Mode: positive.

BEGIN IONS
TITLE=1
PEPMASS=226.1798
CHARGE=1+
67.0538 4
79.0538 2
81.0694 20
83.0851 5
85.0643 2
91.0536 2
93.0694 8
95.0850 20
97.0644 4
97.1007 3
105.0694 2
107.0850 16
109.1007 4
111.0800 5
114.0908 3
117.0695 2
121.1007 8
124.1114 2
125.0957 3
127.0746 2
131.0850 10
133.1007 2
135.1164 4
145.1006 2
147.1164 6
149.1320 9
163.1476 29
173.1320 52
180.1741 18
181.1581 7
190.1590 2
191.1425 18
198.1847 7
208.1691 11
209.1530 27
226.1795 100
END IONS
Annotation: The ion is C13H24NO2+. Confidence 1.00. Observed at 10.7 min.
Fragment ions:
- m/z 226.1795 C13H24NO2+ (precursor)
- m/z 209.1530 C13H21O2+
- m/z 208.1691 C13H22NO+
- m/z 198.1847 C12H24NO+
- m/z 191.1425 C13H19O+
- m/z 181.1581 C12H21O+
- m/z 180.1741 C12H22N+
- m/z 173.1320 C13H17+
- m/z 163.1476 C12H19+
- m/z 149.1320 C11H17+
- m/z 147.1164 C11H15+
- m/z 135.1164 C10H15+
- m/z 131.0850 C10H11+
- m/z 125.0957 C8H13O+
- m/z 121.1007 C9H13+
- m/z 114.0908 C6H12NO+
- m/z 111.0800 C7H11O+
- m/z 109.1007 C8H13+
- m/z 107.0850 C8H11+
- m/z 97.1007 C7H13+
- m/z 97.0644 C6H9O+
- m/z 95.0850 C7H11+
- m/z 93.0694 C7H9+
- m/z 91.0536 C7H7+
- m/z 83.0851 C6H11+
- m/z 81.0694 C6H9+
- m/z 79.0538 C6H7+
- m/z 67.0538 C5H7+

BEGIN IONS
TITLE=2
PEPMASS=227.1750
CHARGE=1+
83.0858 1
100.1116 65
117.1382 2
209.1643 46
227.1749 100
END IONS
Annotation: The ion is C12H23N2O2+. Confidence 1.00. Observed at 9.6 min.
Fragment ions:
- m/z 227.1749 C12H23N2O2+ (precursor)
- m/z 209.1643 C12H21N2O+
- m/z 100.1116 C6H14N+

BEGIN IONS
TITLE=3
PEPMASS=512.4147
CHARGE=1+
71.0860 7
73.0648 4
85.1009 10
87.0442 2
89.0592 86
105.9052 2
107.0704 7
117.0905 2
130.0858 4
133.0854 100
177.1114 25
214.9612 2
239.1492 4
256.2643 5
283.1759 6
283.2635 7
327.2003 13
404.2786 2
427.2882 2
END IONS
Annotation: Likely formula C26H54O8 ([M+NH4]+, ion C26H58NO8+). Confidence 0.94. Observed at 10.1 min.
Fragment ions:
- m/z 327.2003 C14H31O8+
- m/z 283.1759 C12H27O7+
- m/z 256.2643 C16H34NO+
- m/z 177.1114 C8H17O4+
- m/z 133.0854 C6H13O3+
- m/z 107.0704 C4H11O3+
- m/z 89.0592 C4H9O2+
- m/z 85.1009 C6H13+
- m/z 71.0860 C5H11+
Candidates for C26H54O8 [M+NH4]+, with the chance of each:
- Dodecylheptaglycol, CCCCCCCCCCCCOCCOCCOCCOCCOCCOCCOCCO (0.30)
- CCCCCCCCCCC(C)OCCOCCOCCOCCOCCOCCOCCO (in silico) (0.05)
- none of these (0.65)

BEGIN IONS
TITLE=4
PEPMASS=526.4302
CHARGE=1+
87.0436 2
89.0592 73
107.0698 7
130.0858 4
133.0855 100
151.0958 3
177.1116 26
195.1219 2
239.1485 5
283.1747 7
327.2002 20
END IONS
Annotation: Likely formula C27H56O8 ([M+NH4]+, ion C27H60NO8+). Confidence 0.99. Observed at 10.4 min.
Fragment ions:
- m/z 327.2002 C14H31O8+
- m/z 283.1747 C12H27O7+
- m/z 239.1485 C10H23O6+
- m/z 107.0698 C4H11O3+
Candidates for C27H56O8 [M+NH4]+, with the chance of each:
- CCCCCCCCCCCCCOCCOCCOCCOCCOCCOCCOCCO (0.19)
- CCCCCCCCCCCC(C)OCCOCCOCCOCCOCCOCCOCCO (in silico) (0.10)
- none of these (0.71)

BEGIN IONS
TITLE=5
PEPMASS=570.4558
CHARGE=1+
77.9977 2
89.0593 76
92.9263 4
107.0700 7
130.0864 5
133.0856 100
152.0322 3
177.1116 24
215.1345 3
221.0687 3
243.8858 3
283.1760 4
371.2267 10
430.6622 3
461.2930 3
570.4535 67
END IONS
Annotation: Likely formula C29H60O9 ([M+NH4]+, ion C29H64NO9+). Likely class: Organooxygen compounds. Confidence 0.94. Observed at 10.5 min.
Fragment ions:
- m/z 570.4535 C29H64NO9+ (precursor)
- m/z 371.2267 C16H35O9+
- m/z 177.1116 C8H17O4+
- m/z 133.0856 C6H13O3+
- m/z 107.0700 C4H11O3+
- m/z 89.0593 C4H9O2+
Candidates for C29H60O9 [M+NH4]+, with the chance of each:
- CCCCCCCCCCCC(C)OCCOCCOCCOCCOCCOCCOCCOCCO (0.26)
- CCCCCCCCCCCCCOCCOCCOCCOCCOCCOCCOCCOCCO (0.14)
- CCCCCCCCCCC(CC)OCCOCCOCCOCCOCCOCCOCCOCCO (in silico) (0.04)
- CCCCCCC(CCCCCC)OCCOCCOCCOCCOCCOCCOCCOCCO (in silico) (0.03)
- none of these (0.53)

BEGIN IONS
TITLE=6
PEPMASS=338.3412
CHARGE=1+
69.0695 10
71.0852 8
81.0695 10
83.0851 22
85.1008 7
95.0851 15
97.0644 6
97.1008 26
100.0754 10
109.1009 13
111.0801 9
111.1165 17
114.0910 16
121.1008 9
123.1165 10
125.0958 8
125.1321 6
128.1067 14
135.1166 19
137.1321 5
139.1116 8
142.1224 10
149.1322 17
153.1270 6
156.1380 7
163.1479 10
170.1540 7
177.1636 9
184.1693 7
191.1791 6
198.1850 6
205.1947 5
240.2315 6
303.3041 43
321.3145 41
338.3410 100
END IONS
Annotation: C22H43NO, seen as [M+H]+: FA 22:1 amide. Observed at 10.8 min.
Fragment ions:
- m/z 338.3410 C22H44NO+ (precursor)
- m/z 321.3145 C22H41O+
- m/z 303.3041 C22H39+
- m/z 198.1850 C12H24NO+
- m/z 184.1693 C11H22NO+
- m/z 177.1636 C13H21+
- m/z 170.1540 C10H20NO+
- m/z 163.1479 C12H19+
- m/z 156.1380 C9H18NO+
- m/z 153.1270 C10H17O+
- m/z 149.1322 C11H17+
- m/z 142.1224 C8H16NO+
- m/z 139.1116 C9H15O+
- m/z 137.1321 C10H17+
- m/z 135.1166 C10H15+
- m/z 128.1067 C7H14NO+
- m/z 125.1321 C9H17+
- m/z 125.0958 C8H13O+
- m/z 123.1165 C9H15+
- m/z 121.1008 C9H13+
- m/z 114.0910 C6H12NO+
- m/z 111.1165 C8H15+
- m/z 111.0801 C7H11O+
- m/z 109.1009 C8H13+
- m/z 100.0754 C5H10NO+
- m/z 97.1008 C7H13+
- m/z 97.0644 C6H9O+
- m/z 95.0851 C7H11+
- m/z 85.1008 C6H13+
- m/z 83.0851 C6H11+
- m/z 81.0695 C6H9+
- m/z 71.0852 C5H11+
- m/z 69.0695 C5H9+

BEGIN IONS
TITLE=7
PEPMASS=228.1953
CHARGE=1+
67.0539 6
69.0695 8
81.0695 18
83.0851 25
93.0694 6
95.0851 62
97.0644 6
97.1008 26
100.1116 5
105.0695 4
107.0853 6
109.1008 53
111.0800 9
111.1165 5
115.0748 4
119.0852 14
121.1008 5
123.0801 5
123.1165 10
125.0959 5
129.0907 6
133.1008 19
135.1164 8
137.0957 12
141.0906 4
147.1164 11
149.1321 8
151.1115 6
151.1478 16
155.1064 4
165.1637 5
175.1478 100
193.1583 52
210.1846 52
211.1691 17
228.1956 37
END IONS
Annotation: The ion is C13H26NO2+. Confidence 1.00. Observed at 10.7 min.
Fragment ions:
- m/z 228.1956 C13H26NO2+ (precursor)
- m/z 211.1691 C13H23O2+
- m/z 210.1846 C13H24NO+
- m/z 193.1583 C13H21O+
- m/z 175.1478 C13H19+
- m/z 165.1637 C12H21+
- m/z 155.1064 C9H15O2+
- m/z 151.1478 C11H19+
- m/z 151.1115 C10H15O+
- m/z 149.1321 C11H17+
- m/z 147.1164 C11H15+
- m/z 141.0906 C8H13O2+
- m/z 135.1164 C10H15+
- m/z 133.1008 C10H13+
- m/z 129.0907 C7H13O2+
- m/z 125.0959 C8H13O+
- m/z 123.1165 C9H15+
- m/z 123.0801 C8H11O+
- m/z 121.1008 C9H13+
- m/z 119.0852 C9H11+
- m/z 115.0748 C6H11O2+
- m/z 111.1165 C8H15+
- m/z 111.0800 C7H11O+
- m/z 109.1008 C8H13+
- m/z 107.0853 C8H11+
- m/z 105.0695 C8H9+
- m/z 100.1116 C6H14N+
- m/z 97.1008 C7H13+
- m/z 97.0644 C6H9O+
- m/z 95.0851 C7H11+
- m/z 93.0694 C7H9+
- m/z 83.0851 C6H11+
- m/z 81.0695 C6H9+
- m/z 69.0695 C5H9+
- m/z 67.0539 C5H7+

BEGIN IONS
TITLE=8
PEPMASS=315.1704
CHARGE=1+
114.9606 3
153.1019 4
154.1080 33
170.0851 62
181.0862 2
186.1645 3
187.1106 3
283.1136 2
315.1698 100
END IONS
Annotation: No confident match or formula. Observed at 9.7 min.

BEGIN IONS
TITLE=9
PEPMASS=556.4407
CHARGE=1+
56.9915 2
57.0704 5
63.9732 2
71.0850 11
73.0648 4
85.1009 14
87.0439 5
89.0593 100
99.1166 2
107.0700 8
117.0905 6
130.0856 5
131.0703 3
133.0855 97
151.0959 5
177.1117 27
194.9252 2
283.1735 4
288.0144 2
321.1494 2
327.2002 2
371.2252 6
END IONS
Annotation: The ion is C28H62NO9+. Confidence 1.00. Observed at 10.1 min.
Fragment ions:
- m/z 371.2252 C16H35O9+
- m/z 177.1117 C8H17O4+
- m/z 151.0959 C6H15O4+
- m/z 133.0855 C6H13O3+
- m/z 117.0905 C6H13O2+
- m/z 107.0700 C4H11O3+
- m/z 89.0593 C4H9O2+
- m/z 87.0439 C4H7O2+
- m/z 85.1009 C6H13+
- m/z 71.0850 C5H11+
- m/z 57.0704 C4H9+

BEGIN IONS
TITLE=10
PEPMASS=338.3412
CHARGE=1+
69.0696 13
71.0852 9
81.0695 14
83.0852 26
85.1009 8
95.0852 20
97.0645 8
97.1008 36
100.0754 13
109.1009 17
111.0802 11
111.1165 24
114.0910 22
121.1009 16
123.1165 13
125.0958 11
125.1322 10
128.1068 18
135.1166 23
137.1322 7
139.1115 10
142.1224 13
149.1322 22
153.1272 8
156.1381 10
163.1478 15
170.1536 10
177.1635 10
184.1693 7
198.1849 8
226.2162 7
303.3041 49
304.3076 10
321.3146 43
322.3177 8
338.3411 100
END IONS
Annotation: [M+H]+ of FA 22:1 amide, C22H43NO; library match, given at the level the spectrum supports. Observed at 11.5 min.
Fragment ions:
- m/z 338.3411 C22H44NO+ (precursor)
- m/z 321.3146 C22H41O+
- m/z 303.3041 C22H39+
- m/z 226.2162 C14H28NO+
- m/z 198.1849 C12H24NO+
- m/z 184.1693 C11H22NO+
- m/z 177.1635 C13H21+
- m/z 170.1536 C10H20NO+
- m/z 163.1478 C12H19+
- m/z 156.1381 C9H18NO+
- m/z 153.1272 C10H17O+
- m/z 149.1322 C11H17+
- m/z 142.1224 C8H16NO+
- m/z 139.1115 C9H15O+
- m/z 137.1322 C10H17+
- m/z 135.1166 C10H15+
- m/z 128.1068 C7H14NO+
- m/z 125.1322 C9H17+
- m/z 125.0958 C8H13O+
- m/z 123.1165 C9H15+
- m/z 121.1009 C9H13+
- m/z 114.0910 C6H12NO+
- m/z 111.1165 C8H15+
- m/z 111.0802 C7H11O+
- m/z 109.1009 C8H13+
- m/z 100.0754 C5H10NO+
- m/z 97.1008 C7H13+
- m/z 97.0645 C6H9O+
- m/z 95.0852 C7H11+
- m/z 85.1009 C6H13+
- m/z 83.0852 C6H11+
- m/z 81.0695 C6H9+

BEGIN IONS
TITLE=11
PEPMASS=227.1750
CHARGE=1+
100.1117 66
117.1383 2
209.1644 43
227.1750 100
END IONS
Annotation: The ion is C12H23N2O2+. Confidence 1.00. Observed at 10.5 min.
Fragment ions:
- m/z 227.1750 C12H23N2O2+ (precursor)
- m/z 209.1644 C12H21N2O+
- m/z 100.1117 C6H14N+

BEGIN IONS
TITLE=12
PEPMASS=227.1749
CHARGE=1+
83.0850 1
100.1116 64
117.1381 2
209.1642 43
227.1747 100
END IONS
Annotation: The ion is C12H23N2O2+. Confidence 1.00. Observed at 10.5 min.
Fragment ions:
- m/z 227.1747 C12H23N2O2+ (precursor)
- m/z 209.1642 C12H21N2O+
- m/z 100.1116 C6H14N+

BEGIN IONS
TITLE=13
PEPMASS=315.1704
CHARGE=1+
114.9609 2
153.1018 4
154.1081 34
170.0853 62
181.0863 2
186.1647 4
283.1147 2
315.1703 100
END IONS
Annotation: Unassigned. Observed at 9.5 min.

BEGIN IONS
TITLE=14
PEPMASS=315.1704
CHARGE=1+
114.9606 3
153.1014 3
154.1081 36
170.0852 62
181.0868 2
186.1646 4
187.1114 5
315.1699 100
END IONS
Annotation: Unknown. Observed at 10.0 min.

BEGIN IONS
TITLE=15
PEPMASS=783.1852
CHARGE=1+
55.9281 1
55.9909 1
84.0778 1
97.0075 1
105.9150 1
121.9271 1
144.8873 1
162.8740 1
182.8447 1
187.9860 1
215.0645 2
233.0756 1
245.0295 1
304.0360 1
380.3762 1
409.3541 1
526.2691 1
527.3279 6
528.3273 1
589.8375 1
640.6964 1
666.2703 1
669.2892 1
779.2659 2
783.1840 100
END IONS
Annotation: No annotation. Observed at 11.7 min.

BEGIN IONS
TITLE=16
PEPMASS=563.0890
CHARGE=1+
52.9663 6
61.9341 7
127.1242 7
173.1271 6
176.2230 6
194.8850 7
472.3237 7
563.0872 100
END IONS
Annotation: No annotation. Observed at 9.4 min.

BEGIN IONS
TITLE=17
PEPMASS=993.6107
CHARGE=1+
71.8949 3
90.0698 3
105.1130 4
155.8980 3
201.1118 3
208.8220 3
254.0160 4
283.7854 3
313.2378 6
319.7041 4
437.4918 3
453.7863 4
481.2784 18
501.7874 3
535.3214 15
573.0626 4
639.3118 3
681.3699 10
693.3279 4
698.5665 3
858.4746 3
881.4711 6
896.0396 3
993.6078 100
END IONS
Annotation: No confident match or formula. Observed at 11.5 min.

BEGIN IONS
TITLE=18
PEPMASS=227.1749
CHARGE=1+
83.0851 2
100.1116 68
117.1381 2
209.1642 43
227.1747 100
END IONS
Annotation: The ion is C12H23N2O2+. Confidence 1.00. Observed at 11.1 min.
Fragment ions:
- m/z 227.1747 C12H23N2O2+ (precursor)
- m/z 209.1642 C12H21N2O+
- m/z 100.1116 C6H14N+

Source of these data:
Mass spectrometer: LTQ Orbitrap Elite
Study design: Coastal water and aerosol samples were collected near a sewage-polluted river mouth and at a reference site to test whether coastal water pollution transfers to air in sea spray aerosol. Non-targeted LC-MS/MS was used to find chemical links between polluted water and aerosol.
Run type: blank
Data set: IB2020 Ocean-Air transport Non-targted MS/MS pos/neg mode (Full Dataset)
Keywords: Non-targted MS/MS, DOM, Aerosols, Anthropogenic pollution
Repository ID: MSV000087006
